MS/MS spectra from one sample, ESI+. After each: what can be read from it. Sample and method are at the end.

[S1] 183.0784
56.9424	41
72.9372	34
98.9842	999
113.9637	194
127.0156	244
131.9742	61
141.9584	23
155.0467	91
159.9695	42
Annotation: C6H15O4P, seen as [M+H]+; assigned to Triethyl phosphate, CCOP(=O)(OCC)OCC. Confidence 0.97. Elutes at 4.8 min.
Fragment ions: m/z 98.9842 H4O4P+ (C6H12 lost); m/z 127.0156 C2H8O4P+ (C4H8 lost); m/z 155.0467 C4H12O4P+ (C2H4 lost)
Possible structures for C6H15O4P [M+H]+ (probability): Triethyl phosphate, CCOP(=O)(OCC)OCC, p=0.97; not listed, p=0.03

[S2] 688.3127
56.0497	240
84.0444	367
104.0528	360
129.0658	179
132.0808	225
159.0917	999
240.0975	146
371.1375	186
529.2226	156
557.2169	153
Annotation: Ion C32H46N7O8S+, likely [M+H]+ of C32H45N7O8S; structure open. Confidence 0.99. Elutes at 4.9 min.
Fragment ions: m/z 56.0497 C3H6N+; m/z 84.0444 C4H6NO+; m/z 104.0528 C4H10NS+; m/z 129.0658 C5H9N2O2+; m/z 132.0808 C9H10N+; m/z 159.0917 C10H11N2+; m/z 240.0975 C10H14N3O4+; m/z 529.2226 C25H33N6O5S+; m/z 557.2169 C26H33N6O6S+
Possible structures for C32H45N7O8S [M+H]+ (probability): CSCCC(NC(=O)C(CCC(N)=O)NC(=O)C1CCC(=O)N1)C(=O)NC(Cc1c[nH]c2ccccc12)C(=O)NC(CC(C)C)C(=O)O (in silico), p=0.14; CCC(C)C(NC(=O)C(Cc1c[nH]c2ccccc12)NC(=O)C(CCSC)NC(=O)C(CCC(N)=O)NC(=O)C1CCC(=O)N1)C(=O)O (in silico), p=0.06; not listed, p=0.80

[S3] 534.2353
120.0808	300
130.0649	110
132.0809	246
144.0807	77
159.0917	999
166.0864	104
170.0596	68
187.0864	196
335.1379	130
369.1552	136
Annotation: Ion C28H32N5O6+, likely [M+H]+ of C28H31N5O6; structure open. Confidence 0.97. Elutes at 4.9 min.
Fragment ions: m/z 120.0808 C8H10N+; m/z 130.0649 C9H8N+; m/z 132.0809 C9H10N+; m/z 144.0807 C10H10N+; m/z 159.0917 C10H11N2+; m/z 166.0864 C9H12NO2+; m/z 170.0596 C11H8NO+; m/z 187.0864 C11H11N2O+; m/z 369.1552 C19H21N4O4+
Possible structures for C28H31N5O6 [M+H]+ (probability): CC(NC(=O)C1CCC(=O)N1)C(=O)NC(Cc1c[nH]c2ccccc12)C(=O)NC(Cc1ccccc1)C(=O)O (in silico), p=0.17; not listed, p=0.83

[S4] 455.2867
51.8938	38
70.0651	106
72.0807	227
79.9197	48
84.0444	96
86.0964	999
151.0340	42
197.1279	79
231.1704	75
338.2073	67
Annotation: Ion formula C22H39N4O6+; adduct and structure open. Confidence 0.99. Elutes at 4.9 min.
Fragment ions: m/z 70.0651 C4H8N+; m/z 72.0807 C4H10N+; m/z 84.0444 C4H6NO+; m/z 86.0964 C5H12N+; m/z 197.1279 C10H17N2O2+; m/z 231.1704 C11H23N2O3+; m/z 338.2073 C17H28N3O4+

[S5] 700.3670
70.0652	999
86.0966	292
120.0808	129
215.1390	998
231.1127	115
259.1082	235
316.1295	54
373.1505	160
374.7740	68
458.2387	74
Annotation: Ion C34H50N7O9+, likely [M+H]+ of C34H49N7O9; structure open. Confidence 0.95. Elutes at 5.0 min.
Fragment ions: m/z 70.0652 C4H8N+; m/z 86.0966 C5H12N+; m/z 120.0808 C8H10N+; m/z 215.1390 C10H19N2O3+; m/z 231.1127 C13H15N2O2+; m/z 259.1082 C14H15N2O3+
Possible structures for C34H49N7O9 [M+H]+ (probability): CCC(C)C(NC(=O)CNC(=O)CNC(=O)C(Cc1ccccc1)NC(=O)C1CCC(=O)N1)C(=O)N1CCCC1C(=O)NC(C(=O)O)C(C)C (in silico), p=0.16; CC(C)CC(NC(=O)CNC(=O)CNC(=O)C(Cc1ccccc1)NC(=O)C1CCC(=O)N1)C(=O)N1CCCC1C(=O)NC(C(=O)O)C(C)C (in silico), p=0.06; not listed, p=0.78

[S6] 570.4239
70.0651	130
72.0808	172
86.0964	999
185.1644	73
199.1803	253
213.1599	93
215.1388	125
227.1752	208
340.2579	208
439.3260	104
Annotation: Ion C29H56N5O6+, likely [M+H]+ of C29H55N5O6; structure open. Confidence 0.98. Elutes at 5.0 min.
Fragment ions: m/z 70.0651 C4H8N+; m/z 72.0808 C4H10N+; m/z 86.0964 C5H12N+; m/z 185.1644 C10H21N2O+; m/z 199.1803 C11H23N2O+; m/z 213.1599 C11H21N2O2+; m/z 215.1388 C10H19N2O3+; m/z 227.1752 C12H23N2O2+; m/z 439.3260 C23H43N4O4+

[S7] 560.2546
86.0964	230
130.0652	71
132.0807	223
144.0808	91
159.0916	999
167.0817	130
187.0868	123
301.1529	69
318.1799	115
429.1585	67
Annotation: Ion C27H38N5O6S+, likely [M+H]+ of C27H37N5O6S; structure open. Confidence 0.97. Elutes at 5.1 min.
Fragment ions: m/z 86.0964 C5H12N+; m/z 130.0652 C9H8N+; m/z 132.0807 C9H10N+; m/z 144.0808 C10H10N+; m/z 159.0916 C10H11N2+; m/z 167.0817 C8H11N2O2+; m/z 187.0868 C11H11N2O+; m/z 429.1585 C21H25N4O4S+
Possible structures for C27H37N5O6S [M+H]+ (probability): CCC(C)C(NC(=O)C(Cc1c[nH]c2ccccc12)NC(=O)C(CCSC)NC(=O)C1CCC(=O)N1)C(=O)O (in silico), p=0.18; not listed, p=0.82

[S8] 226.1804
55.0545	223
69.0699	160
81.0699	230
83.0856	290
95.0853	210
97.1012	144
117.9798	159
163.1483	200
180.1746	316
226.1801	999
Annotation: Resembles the [M+H-H2O]+ spectrum of FA 13:1;O2 (m/z 227.1642); the precursor differs by +HN -O. That gives C13H24NO2+. Reads as O replaced by NH (such as acid to amide). Treat the relationship as a lead only. Elutes at 5.4 min.
Fragment ions: m/z 55.0545 C4H7+; m/z 69.0699 C5H9+; m/z 81.0699 C6H9+; m/z 83.0856 C6H11+; m/z 95.0853 C7H11+; m/z 97.1012 C7H13+; m/z 163.1483 C12H19+ (CH5NO2 lost); m/z 180.1746 C12H22N+ (CH2O2 lost); m/z 226.1801 C13H24NO2+ precursor

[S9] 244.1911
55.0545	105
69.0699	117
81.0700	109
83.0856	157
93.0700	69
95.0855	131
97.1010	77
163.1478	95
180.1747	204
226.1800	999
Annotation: Ion C13H26NO3+, likely [M+H]+ of C13H25NO3; structure open. Confidence 0.97. Elutes at 5.4 min.
Fragment ions: m/z 55.0545 C4H7+; m/z 69.0699 C5H9+; m/z 81.0700 C6H9+; m/z 83.0856 C6H11+; m/z 93.0700 C7H9+; m/z 95.0855 C7H11+; m/z 97.1010 C7H13+; m/z 163.1478 C12H19+ (CH7NO3 lost); m/z 180.1747 C12H22N+ (CH2O2 + H2O lost); m/z 226.1800 C13H24NO2+ (H2O lost)
Possible structures for C13H25NO3 [M+H]+ (probability): 13-amino-13-oxotridecanoic acid, NC(=O)CCCCCCCCCCCC(=O)O (in silico), p=0.21; not listed, p=0.79

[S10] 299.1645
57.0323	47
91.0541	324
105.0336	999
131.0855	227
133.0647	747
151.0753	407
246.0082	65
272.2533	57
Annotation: Ion formula C19H23O3+; adduct and structure open. Confidence 0.99. Elutes at 5.4 min.
Fragment ions: m/z 91.0541 C7H7+; m/z 105.0336 C7H5O+; m/z 131.0855 C10H11+; m/z 133.0647 C9H9O+; m/z 151.0753 C9H11O2+

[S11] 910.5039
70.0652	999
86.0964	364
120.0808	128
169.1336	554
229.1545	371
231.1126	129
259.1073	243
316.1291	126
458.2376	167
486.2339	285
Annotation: Ion C45H68N9O11+, likely [M+H]+ of C45H67N9O11; structure open. Confidence 0.92. Elutes at 5.4 min.
Fragment ions: m/z 70.0652 C4H8N+; m/z 86.0964 C5H12N+; m/z 120.0808 C8H10N+; m/z 169.1336 C9H17N2O+; m/z 229.1545 C11H21N2O3+; m/z 231.1126 C13H15N2O2+; m/z 259.1073 C14H15N2O3+; m/z 316.1291 C16H18N3O4+

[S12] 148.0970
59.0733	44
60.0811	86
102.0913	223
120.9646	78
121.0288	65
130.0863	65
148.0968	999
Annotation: Ion formula C6H14NO3+; adduct and structure open. Confidence 1.00. Elutes at 5.5 min.
Fragment ions: m/z 60.0811 C3H10N+ (C3H4O3 lost); m/z 102.0913 C5H12NO+ (CH2O2 lost); m/z 130.0863 C6H12NO2+ (H2O lost); m/z 148.0968 C6H14NO3+ precursor

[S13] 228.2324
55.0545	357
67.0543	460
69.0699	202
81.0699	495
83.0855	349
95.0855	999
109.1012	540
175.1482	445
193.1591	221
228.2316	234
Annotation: Ion formula C14H30NO+; adduct and structure open. Confidence 0.97. Elutes at 5.9 min.
Fragment ions: m/z 55.0545 C4H7+; m/z 67.0543 C5H7+; m/z 69.0699 C5H9+; m/z 81.0699 C6H9+; m/z 83.0855 C6H11+; m/z 95.0855 C7H11+; m/z 109.1012 C8H13+; m/z 228.2316 C14H30NO+ precursor

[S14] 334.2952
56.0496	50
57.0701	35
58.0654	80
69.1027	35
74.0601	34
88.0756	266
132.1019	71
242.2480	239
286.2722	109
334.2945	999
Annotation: Ion formula C18H40NO4+; adduct and structure open. Likely class: Organonitrogen compounds. Confidence 0.97. Elutes at 6.0 min.
Fragment ions: m/z 56.0496 C3H6N+; m/z 57.0701 C4H9+; m/z 58.0654 C3H8N+; m/z 74.0601 C3H8NO+; m/z 88.0756 C4H10NO+; m/z 132.1019 C6H14NO2+; m/z 242.2480 C15H32NO+ (C3H8O3 lost); m/z 334.2945 C18H40NO4+ precursor

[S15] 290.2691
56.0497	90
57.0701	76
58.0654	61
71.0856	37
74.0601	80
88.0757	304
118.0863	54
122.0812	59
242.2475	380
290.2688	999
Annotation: Ion formula C16H36NO3+; adduct and structure open. Likely class: Organonitrogen compounds. Confidence 0.99. Elutes at 6.0 min.
Fragment ions: m/z 56.0497 C3H6N+; m/z 57.0701 C4H9+; m/z 58.0654 C3H8N+; m/z 71.0856 C5H11+; m/z 74.0601 C3H8NO+; m/z 88.0757 C4H10NO+; m/z 118.0863 C5H12NO2+; m/z 122.0812 C4H12NO3+; m/z 242.2475 C15H32NO+ (CH4O2 lost); m/z 290.2688 C16H36NO3+ precursor

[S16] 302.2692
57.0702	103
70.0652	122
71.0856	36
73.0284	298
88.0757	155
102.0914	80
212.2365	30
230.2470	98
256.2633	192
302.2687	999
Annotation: Ion C17H36NO3+, likely [M+H]+ of C17H35NO3; structure open. Confidence 0.76. Elutes at 6.1 min.
Fragment ions: m/z 57.0702 C4H9+; m/z 70.0652 C4H8N+; m/z 71.0856 C5H11+; m/z 73.0284 C3H5O2+; m/z 88.0757 C4H10NO+; m/z 102.0914 C5H12NO+; m/z 212.2365 C14H30N+ (C3H6O3 lost); m/z 230.2470 C14H32NO+ (C3H4O2 lost); m/z 256.2633 C16H34NO+ (CH2O2 lost); m/z 302.2687 C17H36NO3+ precursor

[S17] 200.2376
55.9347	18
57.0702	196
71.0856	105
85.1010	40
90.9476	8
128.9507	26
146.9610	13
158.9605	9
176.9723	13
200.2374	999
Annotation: Ion formula C13H30N+; adduct and structure open. Confidence 1.00. Elutes at 6.1 min.
Fragment ions: m/z 57.0702 C4H9+; m/z 71.0856 C5H11+; m/z 85.1010 C6H13+; m/z 200.2374 C13H30N+ precursor

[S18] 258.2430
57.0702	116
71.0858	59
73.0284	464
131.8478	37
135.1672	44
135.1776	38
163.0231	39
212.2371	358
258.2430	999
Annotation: Ion C15H32NO2+, likely [M+H]+ of C15H31NO2; structure open. Confidence 0.84. Elutes at 6.1 min.
Fragment ions: m/z 57.0702 C4H9+; m/z 71.0858 C5H11+; m/z 73.0284 C3H5O2+; m/z 212.2371 C14H30N+ (CH2O2 lost); m/z 258.2430 C15H32NO2+ precursor

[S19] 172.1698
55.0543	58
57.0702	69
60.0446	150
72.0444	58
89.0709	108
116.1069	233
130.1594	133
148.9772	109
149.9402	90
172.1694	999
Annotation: Ion C10H22NO+, likely [M+H]+ of C10H21NO; structure open. Confidence 0.99. Elutes at 6.1 min.
Fragment ions: m/z 55.0543 C4H7+; m/z 57.0702 C4H9+; m/z 60.0446 C2H6NO+; m/z 72.0444 C3H6NO+; m/z 116.1069 C6H14NO+ (C4H8 lost); m/z 130.1594 C8H20N+ (C2H2O lost); m/z 172.1694 C10H22NO+ precursor
Possible structures for C10H21NO [M+H]+ (probability): N,N-Dibutylacetamide, CCCCN(CCCC)C(C)=O, p=0.50; not listed, p=0.50

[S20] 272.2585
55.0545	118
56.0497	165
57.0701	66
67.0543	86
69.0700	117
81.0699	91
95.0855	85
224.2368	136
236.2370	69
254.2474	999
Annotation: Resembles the [M+H]+ spectrum of SPB 17:1;O2 (m/z 286.2741); the precursor differs by -CH2. So [M+H]+ of C16H33NO2. Suggests one CH2 fewer (demethylated form or lower homolog). The link is tentative. Elutes at 6.2 min.
Fragment ions: m/z 55.0545 C4H7+; m/z 56.0497 C3H6N+; m/z 57.0701 C4H9+; m/z 67.0543 C5H7+; m/z 69.0700 C5H9+; m/z 81.0699 C6H9+; m/z 95.0855 C7H11+; m/z 224.2368 C15H30N+ (CH4O2 lost); m/z 236.2370 C16H30N+ (2 H2O lost); m/z 254.2474 C16H32NO+ (H2O lost)

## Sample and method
Sample origin: Homo sapiens
Acquired on: Q Exactive
This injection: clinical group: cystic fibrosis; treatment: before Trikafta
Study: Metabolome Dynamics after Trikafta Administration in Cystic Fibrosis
